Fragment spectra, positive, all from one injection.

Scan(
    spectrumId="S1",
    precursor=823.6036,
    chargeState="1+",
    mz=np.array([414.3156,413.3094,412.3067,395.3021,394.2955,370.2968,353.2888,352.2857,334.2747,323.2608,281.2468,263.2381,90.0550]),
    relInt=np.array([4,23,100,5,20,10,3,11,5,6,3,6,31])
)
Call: The ion is C46H83N2O10+. Confidence 0.92. Observed at 747 s.
Peaks: m/z 90.0550 C3H8NO2+ | m/z 263.2381 C18H31O+ | m/z 323.2608 C20H35O3+ | m/z 334.2747 C21H36NO2+ | m/z 352.2857 C21H38NO3+ | m/z 370.2968 C21H40NO4+ | m/z 394.2955 C23H40NO4+ | m/z 395.3021 C20H43O7+

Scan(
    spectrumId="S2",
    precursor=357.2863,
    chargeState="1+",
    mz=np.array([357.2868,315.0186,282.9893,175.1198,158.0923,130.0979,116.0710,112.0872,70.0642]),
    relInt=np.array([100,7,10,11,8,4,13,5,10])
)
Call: Likely formula C18H36N4O3 ([M+H]+, ion C18H37N4O3+). Confidence 0.96. Observed at 540 s.
Peaks: m/z 70.0642 C4H8N+ | m/z 112.0872 C5H10N3+ | m/z 116.0710 C5H10NO2+ | m/z 130.0979 C5H12N3O+ | m/z 158.0923 C6H12N3O2+ | m/z 175.1198 C6H15N4O2+ | m/z 357.2868 C18H37N4O3+ (precursor)
Possible structures for C18H36N4O3 [M+H]+ (probability): Arg-C12:0, CCCCCCCCCCCC(=O)NC(CCCNC(=N)N)C(=O)O, p=20% | 2-amino-5-[carbamimidoyl(dodecanoyl)amino]pentanoic acid, CCCCCCCCCCCC(=O)N(CCCC(N)C(=O)O)C(=N)N, p=12% | CCCCCCCCCCCC(=O)OC(=O)C(N)CCCN=C(N)N, p=5% | something else, p=63%

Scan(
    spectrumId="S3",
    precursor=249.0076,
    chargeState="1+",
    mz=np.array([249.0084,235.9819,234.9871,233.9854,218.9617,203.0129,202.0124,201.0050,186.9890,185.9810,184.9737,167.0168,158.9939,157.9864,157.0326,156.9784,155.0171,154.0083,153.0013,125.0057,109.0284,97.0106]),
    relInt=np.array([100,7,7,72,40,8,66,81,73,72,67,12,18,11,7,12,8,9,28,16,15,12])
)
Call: Likely formula C9H12O2S3 ([M+H]+, ion C9H13O2S3+). Confidence 1.00. Observed at 496 s.
Peaks: m/z 97.0106 C5H5S+ | m/z 109.0284 C6H5O2+ | m/z 125.0057 C6H5OS+ | m/z 153.0013 C7H5O2S+ | m/z 155.0171 C7H7O2S+ | m/z 156.9784 C6H5OS2+ | m/z 157.0326 C7H9O2S+ | m/z 158.9939 C6H7OS2+ | m/z 167.0168 C8H7O2S+ | m/z 184.9737 C7H5O2S2+ | m/z 186.9890 C7H7O2S2+ | m/z 201.0050 C8H9O2S2+ | m/z 218.9617 C7H7O2S3+ | m/z 249.0084 C9H13O2S3+ (precursor)
Possible structures for C9H12O2S3 [M+H]+ (probability): CSc1cc(O)c(SC)c(SC)c1O, p=30% | CSc1c(O)cc(O)c(SC)c1SC (in silico), p=5% | CSc1cc(O)c(O)c(SC)c1SC (in silico), p=3% | something else, p=62%

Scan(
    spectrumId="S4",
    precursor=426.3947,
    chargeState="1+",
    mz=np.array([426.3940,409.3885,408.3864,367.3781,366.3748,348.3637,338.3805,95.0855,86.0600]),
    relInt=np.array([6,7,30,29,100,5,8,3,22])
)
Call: Likely formula C26H51NO3 ([M+H]+, ion C26H52NO3+). Confidence 0.86. Observed at 1119 s.
Peaks: m/z 86.0600 C4H8NO+ | m/z 338.3805 C23H48N+ | m/z 348.3637 C24H46N+ | m/z 366.3748 C24H48NO+ | m/z 408.3864 C26H50NO2+ | m/z 426.3940 C26H52NO3+ (precursor)
Possible structures for C26H51NO3 [M+H]+ (probability): CCCCCCCCCCCCCCCCCCCCCC(=O)C(CO)NC(C)=O (in silico), p=12% | something else, p=88%

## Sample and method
Sample origin: Burkholderia
MS platform: impact
Strain: Burkholderia cenocepacia J2315
Medium: LB
Extract: ethyl acetate
Time: 24 h
Data set: Burkholderia trimethoprim LB
Accession: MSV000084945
